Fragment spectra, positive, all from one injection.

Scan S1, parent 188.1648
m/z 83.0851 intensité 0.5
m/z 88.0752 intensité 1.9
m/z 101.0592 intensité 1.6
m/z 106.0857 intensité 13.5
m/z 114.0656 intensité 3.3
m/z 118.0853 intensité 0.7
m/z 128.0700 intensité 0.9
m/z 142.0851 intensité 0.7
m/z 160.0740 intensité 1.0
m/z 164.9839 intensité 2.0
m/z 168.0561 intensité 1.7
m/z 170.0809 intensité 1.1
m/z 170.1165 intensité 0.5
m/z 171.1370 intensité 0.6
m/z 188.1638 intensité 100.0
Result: Likely formula C10H21NO2 ([M+H]+, ion C10H22NO2+). tR 96 s.
Ranked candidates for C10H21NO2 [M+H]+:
Cyclohexyldiethanolamine, OCCN(CCO)C1CCCCC1, p=0.29
something else, p=0.71
Peak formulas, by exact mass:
m/z 83.0851 C6H11+
m/z 88.0752 C4H10NO+
m/z 101.0592 C5H9O2+
m/z 106.0857 C4H12NO2+
m/z 118.0853 C5H12NO2+
m/z 171.1370 C10H19O2+
m/z 188.1638 C10H22NO2+ (precursor)

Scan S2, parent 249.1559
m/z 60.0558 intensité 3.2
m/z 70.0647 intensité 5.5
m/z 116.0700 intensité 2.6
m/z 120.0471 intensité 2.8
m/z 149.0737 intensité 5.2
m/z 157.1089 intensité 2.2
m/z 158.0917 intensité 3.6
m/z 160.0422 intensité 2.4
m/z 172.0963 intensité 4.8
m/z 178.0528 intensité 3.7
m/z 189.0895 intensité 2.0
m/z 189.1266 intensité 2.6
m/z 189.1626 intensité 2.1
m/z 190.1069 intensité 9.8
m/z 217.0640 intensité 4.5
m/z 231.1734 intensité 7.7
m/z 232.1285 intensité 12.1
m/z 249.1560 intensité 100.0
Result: Likely formula C9H20N4O4 ([M+H]+, ion C9H21N4O4+). Class: Carboxylic acids and derivatives. tR 82 s.
Peak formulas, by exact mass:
m/z 70.0647 C4H8N+
m/z 116.0700 C5H10NO2+
m/z 158.0917 C6H12N3O2+
m/z 172.0963 C8H14NO3+
m/z 190.1069 C8H16NO4+
m/z 232.1285 C9H18N3O4+
m/z 249.1560 C9H21N4O4+ (precursor)

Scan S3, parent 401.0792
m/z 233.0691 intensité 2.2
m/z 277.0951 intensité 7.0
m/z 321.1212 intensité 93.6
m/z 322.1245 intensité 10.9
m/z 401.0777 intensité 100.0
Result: Unassigned. tR 132 s.

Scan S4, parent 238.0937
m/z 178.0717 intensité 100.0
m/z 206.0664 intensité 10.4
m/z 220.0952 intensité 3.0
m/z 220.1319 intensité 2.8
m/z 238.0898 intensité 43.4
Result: Best ion formula, uncertain: C9H12N5O3+. tR 121 s.
Ranked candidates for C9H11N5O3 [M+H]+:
COC(=O)C(C)Nc1nc2nc[nH]c2c(=O)[nH]1 (in silico), p=0.14
something else, p=0.86
Peak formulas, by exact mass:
m/z 178.0717 C7H8N5O+
m/z 206.0664 C8H8N5O2+
m/z 238.0898 C9H12N5O3+ (precursor)

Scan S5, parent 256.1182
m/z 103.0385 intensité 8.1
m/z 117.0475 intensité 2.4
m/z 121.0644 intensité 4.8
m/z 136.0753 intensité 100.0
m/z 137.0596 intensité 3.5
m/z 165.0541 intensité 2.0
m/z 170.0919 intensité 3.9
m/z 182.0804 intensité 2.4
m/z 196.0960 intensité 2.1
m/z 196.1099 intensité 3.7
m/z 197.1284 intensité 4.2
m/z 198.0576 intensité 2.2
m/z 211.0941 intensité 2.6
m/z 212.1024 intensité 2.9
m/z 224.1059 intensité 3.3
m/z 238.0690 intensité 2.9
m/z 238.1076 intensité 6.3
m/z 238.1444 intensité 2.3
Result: Likely formula C12H17NO5 ([M+H]+, ion C12H18NO5+). tR 64 s.
Ranked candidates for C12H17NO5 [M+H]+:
NC(Cc1ccc(O)cc1)C(=O)OCC(O)CO, p=0.26
1,2-dihydroxypropyl 2-amino-3-(3-hydroxyphenyl)propanoate, CC(O)C(O)OC(=O)C(N)Cc1cccc(O)c1, p=0.04
NC(Cc1ccc(O)cc1)C(=O)OC(CO)CO (in silico), p=0.04
something else, p=0.66
Peak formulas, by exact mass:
m/z 103.0385 C4H7O3+
m/z 121.0644 C8H9O+
m/z 136.0753 C8H10NO+
m/z 238.1076 C12H16NO4+

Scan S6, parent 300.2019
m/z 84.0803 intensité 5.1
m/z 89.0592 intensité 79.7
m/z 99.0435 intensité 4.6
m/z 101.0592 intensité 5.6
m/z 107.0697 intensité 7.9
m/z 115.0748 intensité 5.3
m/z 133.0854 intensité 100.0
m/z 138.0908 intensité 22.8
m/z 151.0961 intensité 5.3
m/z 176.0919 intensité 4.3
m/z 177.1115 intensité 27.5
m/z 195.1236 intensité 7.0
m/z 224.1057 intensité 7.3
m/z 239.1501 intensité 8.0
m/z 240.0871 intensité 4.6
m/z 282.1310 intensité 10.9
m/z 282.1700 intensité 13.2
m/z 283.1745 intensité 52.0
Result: The ion is C12H30NO7+. tR 134 s.
Peak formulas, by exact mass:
m/z 89.0592 C4H9O2+
m/z 99.0435 C5H7O2+
m/z 101.0592 C5H9O2+
m/z 107.0697 C4H11O3+
m/z 115.0748 C6H11O2+
m/z 133.0854 C6H13O3+
m/z 151.0961 C6H15O4+
m/z 283.1745 C12H27O7+

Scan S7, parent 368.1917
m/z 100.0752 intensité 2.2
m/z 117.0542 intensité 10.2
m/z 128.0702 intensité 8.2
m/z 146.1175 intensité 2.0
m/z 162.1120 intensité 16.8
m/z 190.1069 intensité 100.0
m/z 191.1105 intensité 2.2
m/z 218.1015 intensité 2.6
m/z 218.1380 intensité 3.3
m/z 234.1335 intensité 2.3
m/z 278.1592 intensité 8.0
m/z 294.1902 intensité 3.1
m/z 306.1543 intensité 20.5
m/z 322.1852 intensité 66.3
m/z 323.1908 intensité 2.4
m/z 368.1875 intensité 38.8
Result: The ion is C15H30NO9+. tR 128 s.
Peak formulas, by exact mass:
m/z 117.0542 C5H9O3+
m/z 128.0702 C6H10NO2+
m/z 162.1120 C7H16NO3+
m/z 190.1069 C8H16NO4+
m/z 278.1592 C12H24NO6+
m/z 306.1543 C13H24NO7+
m/z 322.1852 C14H28NO7+
m/z 368.1875 C15H30NO9+ (precursor)

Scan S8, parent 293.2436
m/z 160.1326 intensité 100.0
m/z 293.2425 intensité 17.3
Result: [M+H]+ of C14H32N2O4: Edetol, CC(O)CN(CCN(CC(C)O)CC(C)O)CC(C)O, or an isomer much like it. Class: Organonitrogen compounds. tR 118 s.
Ranked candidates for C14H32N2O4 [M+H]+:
Edetol, CC(O)CN(CCN(CC(C)O)CC(C)O)CC(C)O, p=0.47
something else, p=0.53
Peak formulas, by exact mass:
m/z 160.1326 C8H18NO2+
m/z 293.2425 C14H33N2O4+ (precursor)

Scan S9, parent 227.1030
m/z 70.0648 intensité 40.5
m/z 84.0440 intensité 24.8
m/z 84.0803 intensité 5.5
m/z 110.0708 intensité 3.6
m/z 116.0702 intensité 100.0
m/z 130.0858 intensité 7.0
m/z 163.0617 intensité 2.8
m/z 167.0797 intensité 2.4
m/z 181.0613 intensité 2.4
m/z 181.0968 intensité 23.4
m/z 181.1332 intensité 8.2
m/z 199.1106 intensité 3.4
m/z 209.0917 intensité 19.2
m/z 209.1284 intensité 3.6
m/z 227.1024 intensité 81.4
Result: PyroGlu-Pro, C10H14N2O4, [M+H]+, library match (level 2). SMILES O=C1CCC(C(=O)N2CCCC2C(=O)O)N1. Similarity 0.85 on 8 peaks. tR 92 s.
Peak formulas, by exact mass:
m/z 70.0648 C4H8N+ pyrrolinium (proline/pyrrolidine immonium)
m/z 84.0440 C4H6NO+ (piece *C1CCC(=O)N1)
m/z 84.0803 C5H10N+
m/z 116.0702 C5H10NO2+
m/z 181.0968 C9H13N2O2+
m/z 209.0917 C10H13N2O3+
m/z 227.1024 C10H15N2O4+ (precursor)

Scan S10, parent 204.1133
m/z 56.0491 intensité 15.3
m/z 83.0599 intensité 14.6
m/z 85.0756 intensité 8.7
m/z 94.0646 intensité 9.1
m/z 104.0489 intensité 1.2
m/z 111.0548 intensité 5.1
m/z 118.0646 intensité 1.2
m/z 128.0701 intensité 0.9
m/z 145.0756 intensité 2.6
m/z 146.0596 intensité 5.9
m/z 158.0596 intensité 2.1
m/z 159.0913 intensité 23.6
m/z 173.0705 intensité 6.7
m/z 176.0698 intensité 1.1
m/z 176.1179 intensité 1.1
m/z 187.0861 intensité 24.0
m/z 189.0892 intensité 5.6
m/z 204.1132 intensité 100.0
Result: C11H13N3O, seen as [M+H]+. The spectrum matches 4-Aminoantipyrine, Cc1c(N)c(=O)n(-c2ccccc2)n1C (MSI level 2). Isomers are not excluded. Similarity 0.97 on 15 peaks. tR 136 s.
Peak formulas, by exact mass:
m/z 56.0491 C3H6N+
m/z 83.0599 C4H7N2+
m/z 85.0756 C4H9N2+
m/z 94.0646 C6H8N+
m/z 104.0489 C7H6N+
m/z 111.0548 C5H7N2O+
m/z 118.0646 C8H8N+
m/z 145.0756 C9H9N2+
m/z 146.0596 C9H8NO+
m/z 158.0596 C10H8NO+
m/z 159.0913 C10H11N2+
m/z 173.0705 C10H9N2O+
m/z 176.1179 C10H14N3+
m/z 187.0861 C11H11N2O+
m/z 204.1132 C11H14N3O+ (precursor)

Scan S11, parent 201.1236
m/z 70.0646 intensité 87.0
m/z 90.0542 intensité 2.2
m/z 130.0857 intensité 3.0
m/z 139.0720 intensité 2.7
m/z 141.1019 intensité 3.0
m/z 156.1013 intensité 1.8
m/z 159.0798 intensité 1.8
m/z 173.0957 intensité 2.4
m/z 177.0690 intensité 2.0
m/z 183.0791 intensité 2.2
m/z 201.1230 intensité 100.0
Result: The ion is C9H17N2O3+. tR 62 s.
Peak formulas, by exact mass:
m/z 70.0646 C4H8N+
m/z 201.1230 C9H17N2O3+ (precursor)

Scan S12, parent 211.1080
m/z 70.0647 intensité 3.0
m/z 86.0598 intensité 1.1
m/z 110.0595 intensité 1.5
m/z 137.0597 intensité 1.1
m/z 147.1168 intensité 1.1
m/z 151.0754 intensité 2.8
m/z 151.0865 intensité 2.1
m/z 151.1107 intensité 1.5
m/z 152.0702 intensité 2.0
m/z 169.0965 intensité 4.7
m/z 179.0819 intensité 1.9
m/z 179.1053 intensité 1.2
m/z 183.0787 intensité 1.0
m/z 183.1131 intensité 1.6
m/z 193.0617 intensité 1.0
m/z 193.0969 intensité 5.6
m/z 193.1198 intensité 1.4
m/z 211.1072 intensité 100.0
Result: Best ion formula, uncertain: C10H15N2O3+. tR 78 s.
Peak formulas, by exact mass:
m/z 70.0647 C4H8N+
m/z 86.0598 C4H8NO+
m/z 110.0595 C6H8NO+
m/z 137.0597 C8H9O2+
m/z 151.0754 C9H11O2+
m/z 151.0865 C8H11N2O+
m/z 152.0702 C8H10NO2+
m/z 169.0965 C8H13N2O2+
m/z 193.0969 C10H13N2O2+
m/z 211.1072 C10H15N2O3+ (precursor)

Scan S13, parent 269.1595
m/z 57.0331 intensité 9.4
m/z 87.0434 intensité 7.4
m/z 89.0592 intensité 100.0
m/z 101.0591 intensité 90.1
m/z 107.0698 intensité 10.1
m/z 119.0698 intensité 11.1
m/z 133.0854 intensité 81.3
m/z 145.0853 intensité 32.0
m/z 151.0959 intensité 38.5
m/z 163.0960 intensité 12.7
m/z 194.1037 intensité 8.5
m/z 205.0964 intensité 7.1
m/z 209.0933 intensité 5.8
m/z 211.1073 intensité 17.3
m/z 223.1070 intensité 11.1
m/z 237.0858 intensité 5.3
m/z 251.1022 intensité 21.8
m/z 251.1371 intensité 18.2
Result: Likely formula C11H24O7 ([M+H]+, ion C11H25O7+). tR 127 s.
Ranked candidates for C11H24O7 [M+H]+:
1,3-bis[2-(2-hydroxyethoxy)ethoxy]propan-2-ol, OCCOCCOCC(O)COCCOCCO, p=0.15
OCCOCCOCCOCC(O)COCCO (in silico), p=0.08
OCCOCCOCCOCCOCC(O)CO, p=0.08
2-[2-[1,3-bis(2-hydroxyethoxy)propan-2-yloxy]ethoxy]ethanol, OCCOCCOC(COCCO)COCCO, p=0.04
something else, p=0.65
Peak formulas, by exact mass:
m/z 57.0331 C3H5O+
m/z 87.0434 C4H7O2+
m/z 89.0592 C4H9O2+
m/z 101.0591 C5H9O2+
m/z 107.0698 C4H11O3+
m/z 119.0698 C5H11O3+
m/z 133.0854 C6H13O3+
m/z 145.0853 C7H13O3+
m/z 151.0959 C6H15O4+
m/z 163.0960 C7H15O4+

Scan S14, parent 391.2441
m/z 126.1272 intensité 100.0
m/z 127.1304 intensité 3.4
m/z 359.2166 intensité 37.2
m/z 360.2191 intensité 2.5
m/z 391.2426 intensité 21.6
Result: Likely formula C18H34N2O7 ([M+H]+, ion C18H35N2O7+). tR 137 s.
Ranked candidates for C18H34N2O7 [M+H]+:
CCCC1CC(C(=O)NC(C(C)O)C2OC(OC)C(O)C(O)C2O)N(C)C1 (in silico), p=0.20
something else, p=0.80
Peak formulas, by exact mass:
m/z 126.1272 C8H16N+
m/z 359.2166 C17H31N2O6+
m/z 391.2426 C18H35N2O7+ (precursor)

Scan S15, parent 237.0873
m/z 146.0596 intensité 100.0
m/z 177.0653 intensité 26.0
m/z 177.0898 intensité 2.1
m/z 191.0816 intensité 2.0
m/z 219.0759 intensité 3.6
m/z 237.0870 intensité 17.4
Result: The ion is C11H13N2O4+. tR 55 s.
Ranked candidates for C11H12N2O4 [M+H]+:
3-(3-hydroxy-2-oxo-2,3-dihydro-1H-indol-3-yl)-alanine, NC(CC1(O)C(=O)Nc2ccccc21)C(=O)O, p=0.34
O=C(O)C(Cc1c[nH]c2ccc(O)cc12)NO, p=0.06
Formylkynurenine, NC(CC(=O)c1ccccc1NC=O)C(=O)O, p=0.04
something else, p=0.56
Peak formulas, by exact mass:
m/z 146.0596 C9H8NO+
m/z 177.0653 C9H9N2O2+
m/z 237.0870 C11H13N2O4+ (precursor)

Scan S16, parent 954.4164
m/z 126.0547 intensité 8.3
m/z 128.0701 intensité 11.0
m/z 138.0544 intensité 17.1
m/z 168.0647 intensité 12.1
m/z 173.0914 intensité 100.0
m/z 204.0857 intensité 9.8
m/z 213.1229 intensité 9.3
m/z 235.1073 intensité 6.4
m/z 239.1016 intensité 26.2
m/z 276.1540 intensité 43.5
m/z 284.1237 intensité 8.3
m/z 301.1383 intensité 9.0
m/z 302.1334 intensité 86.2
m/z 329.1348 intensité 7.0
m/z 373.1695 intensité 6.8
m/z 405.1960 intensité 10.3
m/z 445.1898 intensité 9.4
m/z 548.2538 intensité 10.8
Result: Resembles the [M+H]+ spectrum of (NAG)(NAM)-AemA (CC(=O)NC1C(OC2C(CO)OC(O)C(NC(C)=O)C2OC(C)C(=O)NC(C)C(=O)NC(CCC(=O)NC(CCCC(N)C(=O)O)C(=O)NC(C)C(=O)O)C(=O)O)OC(CO)C(O)C1O, m/z 940.3993); the precursor differs by +CH2. So [M+H]+ of C38H63N7O21. Likely change: one more CH2 (methylated form or homolog). Treat the relationship as a lead only. tR 129 s.
Peak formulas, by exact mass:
m/z 126.0547 C6H8NO2+
m/z 128.0701 C6H10NO2+
m/z 138.0544 C7H8NO2+
m/z 168.0647 C8H10NO3+
m/z 173.0914 C7H13N2O3+
m/z 204.0857 C8H14NO5+
m/z 213.1229 C10H17N2O3+
m/z 235.1073 C12H15N2O3+
m/z 239.1016 C11H15N2O4+
m/z 276.1540 C11H22N3O5+
m/z 329.1348 C15H17N6O3+

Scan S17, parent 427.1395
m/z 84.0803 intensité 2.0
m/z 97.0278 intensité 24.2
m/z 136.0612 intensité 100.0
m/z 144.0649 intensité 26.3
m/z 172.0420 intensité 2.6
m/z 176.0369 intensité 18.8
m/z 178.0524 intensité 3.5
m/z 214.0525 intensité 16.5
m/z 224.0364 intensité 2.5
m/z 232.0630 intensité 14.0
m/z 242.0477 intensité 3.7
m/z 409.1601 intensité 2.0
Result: Likely formula C16H22N6O6S ([M+H]+, ion C16H23N6O6S+). Class: 5'-deoxyribonucleosides. tR 137 s.
Ranked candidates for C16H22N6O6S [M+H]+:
COC(=O)C(CSCC1OC(n2cnc3c(N)ncnc32)C(O)C1O)NC(C)=O (in silico), p=0.09
CC(=O)NC(CCSCC1OC(n2cnc3c(N)ncnc32)C(O)C1O)C(=O)O (in silico), p=0.04
something else, p=0.87
Peak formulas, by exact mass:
m/z 97.0278 C5H5O2+
m/z 136.0612 C5H6N5+
m/z 144.0649 C6H10NO3+
m/z 176.0369 C6H10NO3S+
m/z 214.0525 C9H12NO3S+

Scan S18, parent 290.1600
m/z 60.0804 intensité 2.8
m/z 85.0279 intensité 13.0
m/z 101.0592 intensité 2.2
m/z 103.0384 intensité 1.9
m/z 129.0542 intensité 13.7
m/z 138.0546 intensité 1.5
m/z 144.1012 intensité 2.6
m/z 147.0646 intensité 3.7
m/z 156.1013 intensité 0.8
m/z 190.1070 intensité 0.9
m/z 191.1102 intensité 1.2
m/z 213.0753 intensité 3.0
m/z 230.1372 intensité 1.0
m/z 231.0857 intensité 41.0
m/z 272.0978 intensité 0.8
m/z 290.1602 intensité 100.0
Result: The ion is C13H24NO6+. tR 107 s.
Peak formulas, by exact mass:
m/z 60.0804 C3H10N+
m/z 85.0279 C4H5O2+
m/z 101.0592 C5H9O2+
m/z 103.0384 C4H7O3+
m/z 129.0542 C6H9O3+
m/z 144.1012 C7H14NO2+
m/z 147.0646 C6H11O4+
m/z 213.0753 C10H13O5+
m/z 231.0857 C10H15O6+
m/z 290.1602 C13H24NO6+ (precursor)

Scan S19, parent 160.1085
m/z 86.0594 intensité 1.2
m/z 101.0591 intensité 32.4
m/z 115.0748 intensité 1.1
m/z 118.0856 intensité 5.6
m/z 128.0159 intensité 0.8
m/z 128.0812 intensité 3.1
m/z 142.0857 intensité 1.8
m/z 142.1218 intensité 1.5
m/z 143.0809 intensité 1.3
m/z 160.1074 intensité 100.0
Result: Likely formula C6H13N3O2 ([M+H]+, ion C6H14N3O2+). tR 56 s.
Ranked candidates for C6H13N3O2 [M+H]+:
Guanidinobutyric acid methyl ester, COC(=O)CCCNC(=N)N, p=0.37
delta-guanidinovaleric acid, N=C(N)NCCCCC(=O)O, p=0.07
something else, p=0.56
Peak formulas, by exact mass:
m/z 101.0591 C5H9O2+
m/z 118.0856 C5H12NO2+
m/z 128.0812 C5H10N3O+
m/z 160.1074 C6H14N3O2+ (precursor)

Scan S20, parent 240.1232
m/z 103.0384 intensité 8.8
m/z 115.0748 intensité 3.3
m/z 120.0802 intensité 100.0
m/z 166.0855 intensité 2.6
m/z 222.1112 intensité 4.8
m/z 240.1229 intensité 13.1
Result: Likely formula C12H17NO4 ([M+H]+, ion C12H18NO4+). tR 119 s.
Ranked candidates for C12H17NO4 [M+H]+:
2,3-dihydroxypropyl (2S)-2-amino-3-phenylpropanoate, NC(Cc1ccccc1)C(=O)OCC(O)CO, p=0.42
NC(Cc1ccccc1)C(=O)OC(CO)CO (in silico), p=0.04
something else, p=0.54
Peak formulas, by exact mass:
m/z 103.0384 C4H7O3+
m/z 120.0802 C8H10N+
m/z 222.1112 C12H16NO3+
m/z 240.1229 C12H18NO4+ (precursor)

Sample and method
Source given for the study: environmental samples
Acquired on: LTQ Orbitrap Elite
This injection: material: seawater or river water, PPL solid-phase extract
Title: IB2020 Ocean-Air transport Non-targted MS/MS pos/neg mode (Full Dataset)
